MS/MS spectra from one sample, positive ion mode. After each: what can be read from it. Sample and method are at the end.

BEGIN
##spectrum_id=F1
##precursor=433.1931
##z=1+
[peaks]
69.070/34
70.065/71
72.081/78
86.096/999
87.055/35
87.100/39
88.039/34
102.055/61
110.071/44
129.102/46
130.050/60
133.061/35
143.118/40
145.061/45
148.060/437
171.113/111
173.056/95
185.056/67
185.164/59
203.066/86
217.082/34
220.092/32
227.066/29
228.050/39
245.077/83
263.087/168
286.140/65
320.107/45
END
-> C17H29N4O9+; most likely C17H28N4O9 as [M+H]+. No structure assigned. Eluted at 126 s.
Peak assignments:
- 70.065 C4H8N+
- 72.081 C4H10N+
- 86.096 C5H12N+
- 102.055 C4H8NO2+
- 110.071 C5H8N3+
- 129.102 C6H13N2O+
- 130.050 C5H8NO3+
- 145.061 C5H9N2O3+
- 148.060 C5H10NO4+
- 171.113 C8H15N2O2+
- 173.056 C6H9N2O4+
- 185.056 C7H9N2O4+
- 185.164 C10H21N2O+
- 203.066 C7H11N2O5+
- 245.077 C9H13N2O6+ (C8H16N2O3 lost)
- 263.087 C9H15N2O7+ (C8H14N2O2 lost)
- 286.140 C12H20N3O5+ (C5H9NO4 lost)
Candidates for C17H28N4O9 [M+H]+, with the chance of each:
- 12% CCC(C)C(N)C(=O)NCC(=O)NC(CC(=O)O)C(=O)NC(CCC(=O)O)C(=O)O (in silico)
- 88% none of these

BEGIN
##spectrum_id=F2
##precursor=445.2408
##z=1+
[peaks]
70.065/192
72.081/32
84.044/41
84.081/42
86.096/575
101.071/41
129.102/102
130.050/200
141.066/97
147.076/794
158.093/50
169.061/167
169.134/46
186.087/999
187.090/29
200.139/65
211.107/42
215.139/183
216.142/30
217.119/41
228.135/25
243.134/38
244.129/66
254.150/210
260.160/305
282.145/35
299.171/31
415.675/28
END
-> C18H33N6O7+; most likely C18H32N6O7 as [M+H]+. No structure assigned. Eluted at 127 s.
Peak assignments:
- 70.065 C4H8N+
- 84.044 C4H6NO+
- 84.081 C5H10N+
- 86.096 C5H12N+
- 101.071 C4H9N2O+
- 129.102 C6H13N2O+
- 130.050 C5H8NO3+
- 141.066 C6H9N2O2+
- 147.076 C5H11N2O3+
- 158.093 C6H12N3O2+
- 169.061 C7H9N2O3+
- 169.134 C9H17N2O+
- 186.087 C7H12N3O3+
- 200.139 C9H18N3O2+
- 211.107 C10H15N2O3+
- 215.139 C10H19N2O3+
- 244.129 C10H18N3O4+
- 254.150 C12H20N3O3+ (C6H13N3O4 lost)
- 260.160 C11H22N3O4+ (C7H11N3O3 lost)

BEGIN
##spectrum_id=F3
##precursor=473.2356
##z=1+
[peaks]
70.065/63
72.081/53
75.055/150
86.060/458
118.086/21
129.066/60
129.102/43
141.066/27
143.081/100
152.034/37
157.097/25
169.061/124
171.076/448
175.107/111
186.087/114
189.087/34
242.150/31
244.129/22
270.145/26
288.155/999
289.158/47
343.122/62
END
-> C19H33N6O8+; most likely C19H32N6O8 as [M+H]+. No structure assigned. Likely class: Carboxylic acids and derivatives. Eluted at 127 s.
Peak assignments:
- 70.065 C4H8N+
- 72.081 C4H10N+
- 75.055 C2H7N2O+
- 86.060 C4H8NO+
- 129.066 C5H9N2O2+
- 129.102 C6H13N2O+
- 143.081 C6H11N2O2+
- 169.061 C7H9N2O3+
- 171.076 C7H11N2O3+
- 175.107 C7H15N2O3+
- 186.087 C7H12N3O3+
- 288.155 C12H22N3O5+ (C7H11N3O3 lost)
Candidates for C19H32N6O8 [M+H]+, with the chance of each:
- 17% CC(C)C(NC(=O)CNC(=O)C1CC(O)CN1C(=O)C(CCC(N)=O)NC(=O)CN)C(=O)O (in silico)
- 83% none of these

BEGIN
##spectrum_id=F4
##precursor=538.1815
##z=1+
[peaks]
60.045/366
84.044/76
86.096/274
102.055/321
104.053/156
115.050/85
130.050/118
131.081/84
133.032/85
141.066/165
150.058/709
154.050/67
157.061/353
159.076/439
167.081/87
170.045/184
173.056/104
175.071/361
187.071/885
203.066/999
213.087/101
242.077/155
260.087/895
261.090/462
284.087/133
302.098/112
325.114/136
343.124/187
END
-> C19H32N5O11S+; most likely C19H31N5O11S as [M+H]+. No structure assigned. Likely class: Polypeptides. Eluted at 128 s.
Peak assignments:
- 60.045 C2H6NO+
- 84.044 C4H6NO+
- 86.096 C5H12N+
- 102.055 C4H8NO2+
- 104.053 C4H10NS+
- 115.050 C4H7N2O2+
- 130.050 C5H8NO3+
- 131.081 C5H11N2O2+
- 133.032 C5H9O2S+
- 141.066 C6H9N2O2+
- 150.058 C5H12NO2S+
- 154.050 C7H8NO3+
- 157.061 C6H9N2O3+
- 159.076 C6H11N2O3+
- 167.081 C8H11N2O2+
- 170.045 C7H8NO4+
- 173.056 C6H9N2O4+
- 175.071 C6H11N2O4+
- 187.071 C7H11N2O4+
- 203.066 C7H11N2O5+
- 213.087 C9H13N2O4+
- 242.077 C9H12N3O5+
- 260.087 C9H14N3O6+
- 284.087 C11H14N3O6+
- 302.098 C11H16N3O7+
Candidates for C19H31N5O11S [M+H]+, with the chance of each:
- 19% CSCCC(NC(=O)C(CCC(=O)O)NC(=O)CNC(=O)C(CC(=O)O)NC(=O)C(N)CO)C(=O)O (in silico)
- 81% none of these

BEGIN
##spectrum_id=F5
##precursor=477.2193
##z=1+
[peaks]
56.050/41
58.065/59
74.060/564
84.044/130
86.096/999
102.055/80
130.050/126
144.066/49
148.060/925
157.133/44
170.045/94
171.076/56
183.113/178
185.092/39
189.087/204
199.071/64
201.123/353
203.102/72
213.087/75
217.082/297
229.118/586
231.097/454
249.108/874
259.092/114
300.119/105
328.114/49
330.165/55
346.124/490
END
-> C19H33N4O10+; most likely C19H32N4O10 as [M+H]+. No structure assigned. Likely class: Polypeptides. Eluted at 128 s.
Peak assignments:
- 56.050 C3H6N+
- 58.065 C3H8N+
- 74.060 C3H8NO+
- 84.044 C4H6NO+
- 86.096 C5H12N+
- 102.055 C4H8NO2+
- 130.050 C5H8NO3+
- 144.066 C6H10NO3+
- 148.060 C5H10NO4+
- 157.133 C8H17N2O+
- 170.045 C7H8NO4+
- 171.076 C7H11N2O3+
- 183.113 C9H15N2O2+
- 189.087 C7H13N2O4+
- 199.071 C8H11N2O4+
- 201.123 C9H17N2O3+
- 203.102 C8H15N2O4+
- 213.087 C9H13N2O4+
- 217.082 C8H13N2O5+
- 229.118 C10H17N2O4+
- 231.097 C9H15N2O5+
- 249.108 C9H17N2O6+
- 259.092 C10H15N2O6+
- 300.119 C12H18N3O6+ (C7H15NO4 lost)
- 328.114 C13H18N3O7+ (C6H15NO3 lost)
- 330.165 C14H24N3O6+ (C5H9NO4 lost)
- 346.124 C13H20N3O8+ (C6H13NO2 lost)
Candidates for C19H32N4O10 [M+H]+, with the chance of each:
- 15% CC(C)CC(N)C(=O)NC(CC(=O)O)C(=O)NC(C(=O)NC(CCC(=O)O)C(=O)O)C(C)O (in silico)
- 85% none of these

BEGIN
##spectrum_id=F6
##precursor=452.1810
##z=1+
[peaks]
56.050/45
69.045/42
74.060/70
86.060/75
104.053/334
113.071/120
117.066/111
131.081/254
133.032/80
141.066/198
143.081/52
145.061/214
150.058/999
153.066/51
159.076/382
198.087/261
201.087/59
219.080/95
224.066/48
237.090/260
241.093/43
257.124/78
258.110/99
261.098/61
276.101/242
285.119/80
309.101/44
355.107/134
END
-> C16H30N5O8S+; most likely C16H29N5O8S as [M+H]+. No structure assigned. Eluted at 128 s.
Peak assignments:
- 56.050 C3H6N+
- 69.045 C3H5N2+
- 74.060 C3H8NO+
- 86.060 C4H8NO+
- 104.053 C4H10NS+
- 113.071 C5H9N2O+
- 117.066 C4H9N2O2+
- 131.081 C5H11N2O2+
- 133.032 C5H9O2S+
- 141.066 C6H9N2O2+
- 143.081 C6H11N2O2+
- 145.061 C5H9N2O3+
- 150.058 C5H12NO2S+
- 153.066 C7H9N2O2+
- 159.076 C6H11N2O3+
- 198.087 C8H12N3O3+
- 201.087 C8H13N2O4+
- 224.066 C9H10N3O4+
- 276.101 C10H18N3O4S+ (C6H12N2O4 lost)
- 285.119 C11H17N4O5+ (C5H13NO3S lost)
- 355.107 C14H19N4O5S+ (C2H11NO3 lost)

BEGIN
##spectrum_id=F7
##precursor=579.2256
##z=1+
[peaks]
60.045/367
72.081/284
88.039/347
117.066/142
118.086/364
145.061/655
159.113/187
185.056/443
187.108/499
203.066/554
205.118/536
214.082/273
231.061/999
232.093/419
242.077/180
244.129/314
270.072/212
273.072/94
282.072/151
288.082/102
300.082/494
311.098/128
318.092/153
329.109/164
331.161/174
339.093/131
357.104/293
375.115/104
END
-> C21H35N6O13+; most likely C21H34N6O13 as [M+H]+. No structure assigned. Eluted at 128 s.
Peak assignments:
- 60.045 C2H6NO+
- 72.081 C4H10N+
- 88.039 C3H6NO2+
- 117.066 C4H9N2O2+
- 118.086 C5H12NO2+
- 145.061 C5H9N2O3+
- 159.113 C7H15N2O2+
- 185.056 C7H9N2O4+
- 187.108 C8H15N2O3+
- 203.066 C7H11N2O5+
- 205.118 C8H17N2O4+
- 214.082 C8H12N3O4+
- 231.061 C8H11N2O6+
- 232.093 C8H14N3O5+
- 242.077 C9H12N3O5+
- 244.129 C10H18N3O4+
- 270.072 C10H12N3O6+
- 273.072 C10H13N2O7+
- 282.072 C11H12N3O6+
- 288.082 C10H14N3O7+
- 300.082 C11H14N3O7+
- 318.092 C11H16N3O8+
- 329.109 C12H17N4O7+
- 339.093 C13H15N4O7+
- 375.115 C13H19N4O9+
Candidates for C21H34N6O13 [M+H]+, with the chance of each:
- 17% CC(C)C(NC(=O)C(CO)NC(=O)CNC(=O)C(CO)NC(=O)C(CC(=O)O)NC(=O)C(N)CC(=O)O)C(=O)O (in silico)
- 83% none of these

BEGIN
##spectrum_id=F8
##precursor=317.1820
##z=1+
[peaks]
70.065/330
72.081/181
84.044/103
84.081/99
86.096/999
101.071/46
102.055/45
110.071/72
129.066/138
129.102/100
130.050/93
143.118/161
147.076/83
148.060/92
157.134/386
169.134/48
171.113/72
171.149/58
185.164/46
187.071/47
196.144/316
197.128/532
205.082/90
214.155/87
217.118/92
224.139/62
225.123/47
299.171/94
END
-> C13H25N4O5+; most likely C13H24N4O5 as [M+H]+. No structure assigned. Eluted at 129 s.
Peak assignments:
- 70.065 C4H8N+
- 72.081 C4H10N+
- 84.044 C4H6NO+
- 84.081 C5H10N+
- 86.096 C5H12N+
- 101.071 C4H9N2O+
- 102.055 C4H8NO2+
- 110.071 C5H8N3+
- 129.066 C5H9N2O2+ (C8H16N2O3 lost)
- 129.102 C6H13N2O+ (C7H12N2O4 lost)
- 130.050 C5H8NO3+ (C8H17N3O2 lost)
- 143.118 C7H15N2O+ (C6H10N2O4 lost)
- 147.076 C5H11N2O3+ (C8H14N2O2 lost)
- 148.060 C5H10NO4+ (C8H15N3O lost)
- 157.134 C8H17N2O+ (C5H8N2O4 lost)
- 169.134 C9H17N2O+ (C4H8N2O4 lost)
- 171.113 C8H15N2O2+ (C5H10N2O3 lost)
- 171.149 C9H19N2O+ (C4H6N2O4 lost)
- 185.164 C10H21N2O+ (C3H4N2O4 lost)
- 187.071 C7H11N2O4+ (C6H14N2O lost)
- 196.144 C10H18N3O+ (C3H7NO4 lost)
- 197.128 C10H17N2O2+ (C3H8N2O3 lost)
- 205.082 C7H13N2O5+ (C6H12N2 lost)
- 214.155 C10H20N3O2+ (C3H5NO3 lost)
- 217.118 C9H17N2O4+ (C4H8N2O lost)
- 224.139 C11H18N3O2+ (C2H7NO3 lost)
- 225.123 C11H17N2O3+ (C2H8N2O2 lost)
- 299.171 C13H23N4O4+ (H2O lost)

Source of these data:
Source given for the study: Mammalia
Acquired on: Q Exactive
This injection: material: in vitro digested food; method: LC-MS/MS, Q Exactive, DDA; extract: 50% methanol
Dataset: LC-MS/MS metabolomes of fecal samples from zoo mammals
